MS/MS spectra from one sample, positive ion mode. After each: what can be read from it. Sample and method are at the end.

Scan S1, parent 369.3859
peak 369.384 / 999 = C23H49N2O+ (precursor);
peak 186.221 / 231 = C12H28N+;
peak 158.190 / 219 = C10H24N+;
peak 57.070 / 175 = C4H9+;
peak 130.158 / 107 = C8H20N+;
peak 214.252 / 61 = C14H32N+;
peak 71.086 / 51 = C5H11+;
peak 131.162 / 49;
peak 159.196 / 39;
peak 270.314 / 34 = C18H40N+ (C5H9NO lost)
Interpretation: Ion C23H49N2O+, likely [M+H]+ of C23H48N2O; structure open. Class: Organic carbonic acids and derivatives. (p = 0.91). RT = 9.2 min.
Ranked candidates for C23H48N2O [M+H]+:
1-decyl-3-dodecylurea, CCCCCCCCCCCCNC(=O)NCCCCCCCCCC (26%)
1-octyl-3-tetradecylurea, CCCCCCCCCCCCCCNC(=O)NCCCCCCCC (9%)
something else (65%)

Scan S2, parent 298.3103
peak 57.070 / 999 = C4H9+;
peak 79.053 / 501 = C6H7+;
peak 165.070 / 182;
peak 129.071 / 130;
peak 141.884 / 52
Interpretation: Ion formula C19H40NO+; adduct and structure open. (p = 1.00). RT = 8.5 min

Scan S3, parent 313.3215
peak 313.321 / 999 = C19H41N2O+ (precursor);
peak 57.070 / 654 = C4H9+;
peak 130.158 / 562 = C8H20N+;
peak 102.127 / 417 = C6H16N+;
peak 158.189 / 348 = C10H24N+;
peak 186.222 / 224;
peak 71.086 / 148 = C5H11+;
peak 85.101 / 139 = C6H13+;
peak 147.116 / 79 = C11H15+;
peak 95.061 / 72
Interpretation: Ion C19H41N2O+, likely [M+H]+ of C19H40N2O; structure open. Class: Organic carbonic acids and derivatives. (p = 0.91). RT = 6.8 min.
Ranked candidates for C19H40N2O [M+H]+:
1-decyl-3-octylurea, CCCCCCCCCCNC(=O)NCCCCCCCC (50%)
something else (50%)

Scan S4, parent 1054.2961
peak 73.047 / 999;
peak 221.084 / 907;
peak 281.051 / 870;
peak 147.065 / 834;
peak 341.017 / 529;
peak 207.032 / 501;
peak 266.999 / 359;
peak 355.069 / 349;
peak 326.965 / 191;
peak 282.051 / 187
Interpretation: No confident match or formula. RT = 12.3 min

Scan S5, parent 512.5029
peak 256.263 / 999 = C16H34NO+;
peak 283.263 / 689 = C18H35O2+;
peak 88.075 / 628 = C4H10NO+;
peak 85.029 / 424 = C4H5O2+;
peak 257.267 / 288;
peak 57.070 / 281 = C4H9+;
peak 284.266 / 265;
peak 71.086 / 264 = C5H11+;
peak 95.084 / 231;
peak 70.065 / 218 = C4H8N+
Interpretation: Ion formula C32H66NO3+; adduct and structure open. (p = 0.96). RT = 7.4 min

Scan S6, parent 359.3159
peak 57.070 / 999 = C4H9+;
peak 71.086 / 801 = C5H11+;
peak 81.070 / 595 = C6H9+;
peak 109.100 / 478 = C8H13+;
peak 83.085 / 405 = C6H11+;
peak 85.101 / 357 = C6H13+;
peak 97.101 / 318 = C7H13+;
peak 69.070 / 290 = C5H9+;
peak 341.305 / 251 = C21H41O3+ (H2O lost);
peak 55.055 / 240 = C4H7+
Interpretation: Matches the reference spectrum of MG 18:0: C21H42O4, ion [M+H]+. Branching and the place of the chain on the backbone are not determined. RT = 7.5 min

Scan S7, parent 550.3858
peak 184.073 / 999 = C5H15NO4P+;
peak 104.107 / 766 = C5H14NO+;
peak 86.096 / 334 = C5H12N+;
peak 57.068 / 200;
peak 473.185 / 159;
peak 311.096 / 144;
peak 257.187 / 142;
peak 124.999 / 133 = C2H6O4P+;
peak 71.072 / 123;
peak 339.159 / 114
Interpretation: Fragments are those of a lysophosphatidylcholine. Mass fits LPC 20:1, C28H56NO7P, as [M+H]+. RT = 4.5 min

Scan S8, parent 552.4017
peak 184.072 / 999 = C5H15NO4P+;
peak 104.107 / 921 = C5H14NO+;
peak 552.402 / 747 = C28H59NO7P+ (precursor);
peak 534.391 / 137 = C28H57NO6P+ (H2O lost);
peak 473.193 / 129;
peak 89.059 / 122;
peak 535.392 / 115;
peak 431.335 / 80;
peak 125.000 / 73 = C2H6O4P+;
peak 232.128 / 67
Interpretation: LPC 20:0, C28H58NO7P, [M+H]+; lysophosphatidylcholine by its class-specific fragments. RT = 5.5 min

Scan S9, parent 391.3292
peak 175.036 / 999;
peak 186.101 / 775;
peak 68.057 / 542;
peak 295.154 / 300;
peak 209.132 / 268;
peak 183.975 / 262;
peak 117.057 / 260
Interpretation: No annotation. RT = 6.1 min

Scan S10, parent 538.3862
peak 104.107 / 999 = C5H14NO+;
peak 184.073 / 588 = C5H15NO4P+;
peak 538.386 / 558 = C27H57NO7P+ (precursor);
peak 185.075 / 189;
peak 86.096 / 98 = C5H12N+;
peak 98.983 / 82 = H4O4P+;
peak 479.252 / 77;
peak 520.379 / 77;
peak 133.083 / 69;
peak 124.999 / 66 = C2H6O4P+
Interpretation: [M+H]+ of LPC 19:0, C27H56NO7P (rule-based lipid annotation). RT = 4.8 min

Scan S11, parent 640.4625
peak 171.138 / 999 = C10H19O2+;
peak 640.462 / 229 = C32H66NO11+ (precursor);
peak 172.141 / 151;
peak 57.070 / 40 = C4H9+
Interpretation: Ion C32H66NO11+, likely [M+NH4]+ of C32H62O11; structure open. (p = 0.96). RT = 6.0 min.
Ranked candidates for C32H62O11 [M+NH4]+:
CCCCCCCC(=O)OCCOCCOCCOCCOCCOCCOCCOCCOC(=O)CCCCCCC (49%)
CCCCCCCC(=O)OCCOCCOCCOCCOCCOCCOCCOCCOC(=O)C(CC)CCCC (5%)
something else (46%)

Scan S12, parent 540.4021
peak 104.107 / 999 = C5H14NO+;
peak 540.402 / 779 = C27H59NO7P+ (precursor);
peak 105.110 / 74;
peak 60.081 / 65 = C3H10N+;
peak 184.072 / 62 = C5H15NO4P+;
peak 86.099 / 49
Interpretation: Ion formula C27H59NO7P+; adduct and structure open. Class: Glycerophospholipids. (p = 1.00). RT = 4.1 min

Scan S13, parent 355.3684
peak 355.368 / 999 = C22H47N2O+ (precursor);
peak 186.221 / 259 = C12H28N+;
peak 144.174 / 202 = C9H22N+;
peak 158.190 / 111 = C10H24N+;
peak 172.206 / 95 = C11H26N+;
peak 57.070 / 82 = C4H9+;
peak 85.101 / 81 = C6H13+;
peak 71.085 / 69 = C5H11+;
peak 187.225 / 50;
peak 145.178 / 21
Interpretation: Ion C22H47N2O+, likely [M+H]+ of C22H46N2O; structure open. Class: Organic carbonic acids and derivatives. (p = 1.00). RT = 8.3 min.
Ranked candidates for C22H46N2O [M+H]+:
1-dodecyl-3-nonylurea, CCCCCCCCCCCCNC(=O)NCCCCCCCCC (47%)
something else (53%)

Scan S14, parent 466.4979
peak 466.498 / 999 = C31H64NO+ (precursor);
peak 57.070 / 493 = C4H9+;
peak 242.247 / 411 = C15H32NO+;
peak 256.262 / 197 = C16H34NO+;
peak 88.075 / 162 = C4H10NO+;
peak 270.278 / 160 = C17H36NO+;
peak 71.086 / 157 = C5H11+;
peak 243.250 / 114;
peak 102.090 / 105 = C5H12NO+;
peak 74.059 / 102 = C3H8NO+
Interpretation: Ion C31H64NO+, likely [M+H]+ of C31H63NO; structure open. (p = 0.98). RT = 13.9 min.
Ranked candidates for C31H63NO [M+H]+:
CCCCCCCCCCCCCCCCNC(=O)CCCCCCCCCCCCCC (in silico) (8%)
hentriacontanamide, CCCCCCCCCCCCCCCCCCCCCCCCCCCCCCC(N)=O (8%)
CCCCCCCCCCCCCCCNC(=O)CCCCCCCCCCCCCCC (in silico) (4%)
CCCCCCCCCCCCCCCCCCC(=O)NCCCCCCCCCCCC (in silico) (4%)
something else (76%)

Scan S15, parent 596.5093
peak 57.070 / 999 = C4H9+;
peak 89.060 / 679;
peak 71.086 / 525 = C5H11+;
peak 55.054 / 189 = C4H7+;
peak 69.070 / 159 = C5H9+;
peak 73.065 / 147 = C4H9O+;
peak 87.043 / 133 = C4H7O2+;
peak 58.073 / 132;
peak 85.100 / 103 = C6H13+;
peak 102.090 / 81
Interpretation: Ion C32H70NO8+, likely [M+NH4]+ of C32H66O8; structure open. (p = 0.91). RT = 9.1 min.
Ranked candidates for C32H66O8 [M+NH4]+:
CCCCCCCCCCCCCCCCCCOCCOCCOCCOCCOCCOCCOCCO (9%)
CCCCCCCCCCCCCCOCCOCCOCCOCCOCCOCCOCCOCCCC (in silico) (3%)
something else (88%)

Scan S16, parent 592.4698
peak 592.469 / 999 = C32H67NO6P+ (precursor);
peak 104.107 / 883 = C5H14NO+;
peak 184.072 / 63 = C5H15NO4P+;
peak 105.111 / 42
Interpretation: [M+H]+ of LPC O-24:1, C32H66NO6P. (p = 0.92). RT = 8.2 min

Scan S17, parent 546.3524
peak 104.107 / 999 = C5H14NO+;
peak 86.096 / 582 = C5H12N+;
peak 146.981 / 515 = C2H5NaO4P+;
peak 487.278 / 383 = C23H45NaO7P+ (C3H9N lost);
peak 89.059 / 368;
peak 341.303 / 293 = C21H41O3+;
peak 71.086 / 200 = C5H11+;
peak 60.080 / 180 = C3H10N+;
peak 85.103 / 152;
peak 121.100 / 130
Interpretation: C26H54NO7P, [M+Na]+: LPC 18:0 or an isomer (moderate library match). Compound class: lysophosphatidylcholine. RT = 4.2 min

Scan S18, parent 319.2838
peak 89.059 / 999;
peak 57.070 / 631 = C4H9+;
peak 71.085 / 385 = C5H11+;
peak 191.104 / 224;
peak 90.062 / 178;
peak 178.046 / 136;
peak 247.855 / 130;
peak 291.190 / 129;
peak 58.075 / 122;
peak 176.141 / 118
Interpretation: Ion C18H39O4+, likely [M+H]+ of C18H38O4; structure open. (p = 0.91). RT = 4.9 min.
Ranked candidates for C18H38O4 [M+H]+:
Triethylene Glycol Monododecyl Ether, CCCCCCCCCCCCOCCOCCOCCO (18%)
6-[2-(2-octoxyethoxy)ethoxy]hexan-1-ol, CCCCCCCCOCCOCCOCCCCCCO (4%)
something else (78%)

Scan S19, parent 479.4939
peak 479.493 / 999 = C31H63N2O+ (precursor);
peak 268.299 / 245 = C18H38N+;
peak 186.221 / 172 = C12H28N+;
peak 269.303 / 61;
peak 57.070 / 31 = C4H9+;
peak 71.085 / 27 = C5H11+;
peak 97.101 / 25 = C7H13+;
peak 187.226 / 22;
peak 184.207 / 20;
peak 240.267 / 19 = C16H34N+
Interpretation: Ion C31H63N2O+, likely [M+H]+ of C31H62N2O; structure open. (p = 0.92). RT = 12.2 min.
Ranked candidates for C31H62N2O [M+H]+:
CCCCCCCCC=CCCCCCCCCNC(=O)NCCCCCCCCCCCC (in silico) (18%)
something else (82%)

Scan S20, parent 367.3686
peak 156.174 / 999 = C10H22N+;
peak 367.368 / 698 = C23H47N2O+ (precursor);
peak 184.205 / 275 = C12H26N+;
peak 186.221 / 260 = C12H28N+;
peak 83.085 / 217 = C6H11+;
peak 157.177 / 184;
peak 57.070 / 115 = C4H9+;
peak 158.190 / 102 = C10H24N+;
peak 69.070 / 68 = C5H9+;
peak 187.228 / 62
Interpretation: Ion C23H47N2O+, likely [M+H]+ of C23H46N2O; structure open. (p = 0.93). RT = 8.2 min

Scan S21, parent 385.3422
peak 186.221 / 999 = C12H28N+;
peak 174.148 / 834 = C9H20NO2+;
peak 156.138 / 799 = C9H18NO+;
peak 367.330 / 337 = C22H43N2O2+ (H2O lost);
peak 57.071 / 197;
peak 368.335 / 86;
peak 187.223 / 84;
peak 157.141 / 79;
peak 69.070 / 73 = C5H9+;
peak 182.115 / 69
Interpretation: Ion C22H45N2O3+, likely [M+H]+ of C22H44N2O3; structure open. (p = 0.96). RT = 4.9 min.
Ranked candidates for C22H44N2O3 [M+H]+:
CCCCCCCCCCCCNC(=O)NCCCCCCCCC(=O)O (in silico) (12%)
something else (88%)

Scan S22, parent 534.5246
peak 278.284 / 999 = C19H36N+;
peak 279.288 / 257;
peak 82.065 / 206 = C5H8N+;
peak 57.070 / 184 = C4H9+;
peak 264.269 / 104;
peak 266.281 / 88;
peak 69.070 / 70 = C5H9+;
peak 282.280 / 66;
peak 267.285 / 65;
peak 296.291 / 65
Interpretation: Ion C35H68NO2+, likely [M+H-H2O]+ of C35H69NO3; structure open. Class: Sphingolipids. (p = 0.95). RT = 12.1 min

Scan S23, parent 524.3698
peak 184.073 / 999 = C5H15NO4P+;
peak 104.107 / 948 = C5H14NO+;
peak 524.371 / 822 = C26H55NO7P+ (precursor);
peak 103.038 / 249 = C4H7O3+;
peak 105.109 / 204;
peak 507.360 / 177;
peak 385.081 / 132;
peak 174.126 / 119 = C12H16N+;
peak 261.143 / 114;
peak 419.241 / 110
Interpretation: LPC 18:0, C26H54NO7P, [M+H]+; lysophosphatidylcholine by its class-specific fragments. RT = 4.1 min

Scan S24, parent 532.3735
peak 104.107 / 999 = C5H14NO+;
peak 86.096 / 403 = C5H12N+;
peak 473.300 / 301 = C23H47NaO6P+ (C3H9N lost);
peak 146.981 / 261 = C2H5NaO4P+;
peak 474.301 / 93;
peak 89.059 / 68;
peak 164.992 / 64;
peak 60.080 / 62 = C3H10N+
Interpretation: C26H56NO6P, seen as [M+Na]+: LPC O-18:0. Class: ether lysophosphatidylcholine. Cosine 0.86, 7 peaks. RT = 4.7 min

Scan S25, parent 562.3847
peak 104.107 / 999 = C5H14NO+;
peak 503.310 / 904 = C24H49NaO7P+ (C3H9N lost);
peak 86.096 / 408 = C5H12N+;
peak 146.981 / 244 = C2H5NaO4P+;
peak 504.314 / 208;
peak 105.110 / 131;
peak 460.287 / 116;
peak 459.284 / 111;
peak 89.059 / 108;
peak 60.081 / 108 = C3H10N+
Interpretation: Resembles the [M+Na]+ spectrum of LPC 20:0 (m/z 574.3843); the precursor differs by -C. 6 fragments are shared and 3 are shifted. That gives C27H58NO7P ([M+Na]+). Treat the relationship as a lead only. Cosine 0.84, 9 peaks. RT = 4.0 min

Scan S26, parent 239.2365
peak 57.070 / 999 = C4H9+;
peak 71.086 / 479 = C5H11+;
peak 95.085 / 218 = C7H11+;
peak 67.054 / 187 = C5H7+;
peak 81.069 / 173 = C6H9+;
peak 109.101 / 133 = C8H13+;
peak 85.100 / 127 = C6H13+;
peak 69.069 / 73 = C5H9+;
peak 83.086 / 65 = C6H11+;
peak 97.101 / 61 = C7H13+
Interpretation: Ion formula C16H31O+; adduct and structure open. (p = 1.00). RT = 6.3 min

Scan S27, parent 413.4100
peak 395.399 / 999 = C25H51N2O+ (H2O lost);
peak 202.216 / 992 = C12H28NO+;
peak 184.205 / 726 = C12H26N+;
peak 119.085 / 578 = C9H11+;
peak 396.401 / 267;
peak 186.220 / 220 = C12H28N+;
peak 97.100 / 171 = C7H13+;
peak 69.069 / 128 = C5H9+;
peak 203.220 / 120;
peak 185.207 / 109
Interpretation: Ion C25H53N2O2+, likely [M+H]+ of C25H52N2O2; structure open. (p = 0.87). RT = 8.3 min

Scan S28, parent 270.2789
peak 57.070 / 999 = C4H9+;
peak 270.278 / 659 = C17H36NO+ (precursor);
peak 71.086 / 617 = C5H11+;
peak 212.115 / 258;
peak 69.070 / 253 = C5H9+;
peak 102.093 / 251;
peak 55.054 / 210 = C4H7+;
peak 58.073 / 159;
peak 133.073 / 100;
peak 111.042 / 85
Interpretation: Ion formula C17H36NO+; adduct and structure open. (p = 0.99). RT = 7.2 min

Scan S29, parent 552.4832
peak 89.059 / 999;
peak 145.122 / 608 = C8H17O2+;
peak 552.483 / 438 = C30H66NO7+ (precursor);
peak 57.070 / 417 = C4H9+;
peak 71.085 / 322 = C5H11+;
peak 141.112 / 295;
peak 85.101 / 276 = C6H13+;
peak 189.149 / 255 = C10H21O3+;
peak 177.111 / 218;
peak 133.084 / 194
Interpretation: Ion C30H66NO7+, likely [M+NH4]+ of C30H62O7; structure open. Class: Organooxygen compounds. (p = 0.92). RT = 9.2 min.
Ranked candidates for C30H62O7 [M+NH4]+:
CCCCCCCCCCCCCCCCCCOCCOCCOCCOCCOCCOCCO (15%)
CCCCCCCCCCCCCCOCCOCCOCCOCCOCCOCCOCCCC (in silico) (15%)
something else (70%)

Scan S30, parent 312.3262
peak 312.326 / 999 = C20H42NO+ (precursor);
peak 88.075 / 144 = C4H10NO+;
peak 57.070 / 111 = C4H9+;
peak 102.090 / 49 = C5H12NO+;
peak 130.158 / 46 = C8H20N+;
peak 74.059 / 39;
peak 100.075 / 27 = C5H10NO+;
peak 158.154 / 20 = C9H20NO+;
peak 111.079 / 19;
peak 131.124 / 19
Interpretation: Ion C20H42NO+, likely [M+H]+ of C20H41NO; structure open. (p = 0.95). RT = 8.7 min.
Ranked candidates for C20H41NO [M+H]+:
Icosanamide, CCCCCCCCCCCCCCCCCCCC(N)=O (30%)
N-octyldodecanamide, CCCCCCCCCCCC(=O)NCCCCCCCC (6%)
amylamine-C15:0, CCCCCCCCCCCCCCC(=O)NCCCCC (5%)
something else (59%)

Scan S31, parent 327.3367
peak 327.336 / 999 = C20H43N2O+ (precursor);
peak 130.159 / 384 = C8H20N+;
peak 57.070 / 282 = C4H9+;
peak 172.206 / 278 = C11H26N+;
peak 158.190 / 220 = C10H24N+;
peak 71.085 / 170 = C5H11+;
peak 85.101 / 167 = C6H13+;
peak 144.174 / 150 = C9H22N+;
peak 116.144 / 74;
peak 173.210 / 53
Interpretation: Ion C20H43N2O+, likely [M+H]+ of C20H42N2O; structure open. (p = 0.96). RT = 7.3 min.
Ranked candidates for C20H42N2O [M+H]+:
1-decyl-3-nonylurea, CCCCCCCCCCNC(=O)NCCCCCCCCC (9%)
1-octyl-3-undecylurea, CCCCCCCCCCCNC(=O)NCCCCCCCC (5%)
something else (86%)

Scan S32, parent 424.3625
peak 89.059 / 999;
peak 133.085 / 612;
peak 57.071 / 262 = C4H9+;
peak 239.148 / 143 = C10H23O6+;
peak 71.086 / 137 = C5H11+;
peak 117.091 / 113 = C6H13O2+;
peak 99.117 / 108 = C7H15+;
peak 151.095 / 102 = C6H15O4+;
peak 134.088 / 75;
peak 85.101 / 69 = C6H13+
Interpretation: Laureth-5, CCCCCCCCCCCCOCCOCCOCCOCCOCCO or a close isomer (C22H46O6, [M+NH4]+). (p = 0.92). RT = 4.8 min.
Ranked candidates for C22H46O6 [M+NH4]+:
Laureth-5, CCCCCCCCCCCCOCCOCCOCCOCCOCCO (45%)
CCCCCC(C)CCCCCOCCOCCOCCOCCOCCO (7%)
CCCCCCCCC(C)CCOCCOCCOCCOCCOCCO (6%)
CCCCCCC(C)CCCCOCCOCCOCCOCCOCCO (3%)
something else (39%)

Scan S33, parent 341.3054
peak 57.070 / 999 = C4H9+;
peak 71.086 / 609 = C5H11+;
peak 85.101 / 532 = C6H13+;
peak 341.304 / 490 = C21H41O3+ (precursor);
peak 83.086 / 364 = C6H11+;
peak 57.034 / 262 = C3H5O+;
peak 81.070 / 255 = C6H9+;
peak 67.054 / 221 = C5H7+;
peak 95.084 / 217 = C7H11+;
peak 69.070 / 165 = C5H9+
Interpretation: Ion formula C21H41O3+; adduct and structure open. Class: Glycerolipids. (p = 1.00). RT = 7.5 min

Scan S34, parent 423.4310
peak 423.431 / 999 = C27H55N2O+ (precursor);
peak 268.299 / 306 = C18H38N+;
peak 130.158 / 226 = C8H20N+;
peak 83.085 / 67 = C6H11+;
peak 269.303 / 59;
peak 57.070 / 59 = C4H9+;
peak 212.236 / 52 = C14H30N+;
peak 184.205 / 47 = C12H26N+;
peak 186.220 / 46 = C12H28N+;
peak 97.101 / 41 = C7H13+
Interpretation: Ion C27H55N2O+, likely [M+H]+ of C27H54N2O; structure open. (p = 0.96). RT = 9.9 min.
Ranked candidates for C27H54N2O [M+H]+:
CCCCCCCCC=CCCCCCCCCNC(=O)NCCCCCCCC (in silico) (22%)
something else (78%)

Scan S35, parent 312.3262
peak 312.326 / 999 = C20H42NO+ (precursor);
peak 144.138 / 143 = C8H18NO+;
peak 71.086 / 46 = C5H11+;
peak 57.069 / 34 = C4H9+;
peak 88.075 / 16 = C4H10NO+;
peak 187.112 / 14;
peak 186.222 / 13 = C12H28N+;
peak 74.061 / 9 = C3H8NO+;
peak 84.079 / 7;
peak 83.048 / 7 = C5H7O+
Interpretation: Ion C20H42NO+, likely [M+H]+ of C20H41NO; structure open. Class: Fatty Acyls. (p = 0.96). RT = 7.8 min.
Ranked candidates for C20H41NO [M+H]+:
N-dodecyloctanamide, CCCCCCCCCCCCNC(=O)CCCCCCC (47%)
something else (53%)

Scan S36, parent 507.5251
peak 507.524 / 999 = C33H67N2O+ (precursor);
peak 268.299 / 251 = C18H38N+;
peak 214.252 / 135 = C14H32N+;
peak 269.302 / 49;
peak 57.070 / 40 = C4H9+;
peak 215.256 / 26;
peak 85.101 / 14 = C6H13+;
peak 71.085 / 13 = C5H11+;
peak 83.084 / 12 = C6H11+;
peak 69.069 / 11 = C5H9+
Interpretation: Ion formula C33H67N2O+; adduct and structure open. (p = 0.97). RT = 13.3 min

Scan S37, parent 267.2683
peak 57.070 / 999 = C4H9+;
peak 67.054 / 312 = C5H7+;
peak 55.054 / 264 = C4H7+;
peak 81.070 / 154 = C6H9+;
peak 71.086 / 140 = C5H11+;
peak 58.073 / 77;
peak 95.085 / 65 = C7H11+;
peak 56.057 / 61;
peak 79.053 / 53 = C6H7+;
peak 77.039 / 47
Interpretation: Ion formula C18H35O+; adduct and structure open. (p = 1.00). RT = 7.7 min

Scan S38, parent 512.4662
peak 512.467 / 999 = C31H62NO4+ (precursor);
peak 85.028 / 259 = C4H5O2+;
peak 453.394 / 105 = C28H53O4+ (C3H9N lost);
peak 111.116 / 73 = C8H15+;
peak 83.084 / 69;
peak 60.081 / 66 = C3H10N+;
peak 87.043 / 56 = C4H7O2+;
peak 86.031 / 48;
peak 455.394 / 37;
peak 453.246 / 36
Interpretation: Level 3: CAR 24:0 | C31H61NO4 | [M+H]+. RT = 7.2 min

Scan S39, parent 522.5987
peak 522.598 / 999 = C36H76N+ (precursor);
peak 71.085 / 13 = C5H11+;
peak 270.313 / 8 = C18H40N+;
peak 57.069 / 8 = C4H9+
Interpretation: Ion formula C36H76N+; adduct and structure open. Class: Organonitrogen compounds. (p = 0.95). RT = 10.4 min

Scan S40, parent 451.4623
peak 451.462 / 999 = C29H59N2O+ (precursor);
peak 268.299 / 349 = C18H38N+;
peak 158.190 / 252 = C10H24N+;
peak 269.304 / 78;
peak 57.070 / 59 = C4H9+;
peak 159.193 / 39;
peak 240.268 / 37 = C16H34N+;
peak 71.085 / 29 = C5H11+;
peak 69.069 / 23 = C5H9+;
peak 97.100 / 21 = C7H13+
Interpretation: Ion C29H59N2O+, likely [M+H]+ of C29H58N2O; structure open. (p = 0.91). RT = 10.7 min.
Ranked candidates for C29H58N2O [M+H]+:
CCCCCCCCC=CCCCCCCCCNC(=O)NCCCCCCCCCC (in silico) (22%)
something else (78%)

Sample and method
Source: Tunicata
Mass spectrometer: 6545 Q-TOF LC/MS
Preparation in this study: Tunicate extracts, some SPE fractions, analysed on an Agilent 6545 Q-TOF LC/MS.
Material: tunicate
Method: Agilent 6545 Q-TOF LC/MS
Project: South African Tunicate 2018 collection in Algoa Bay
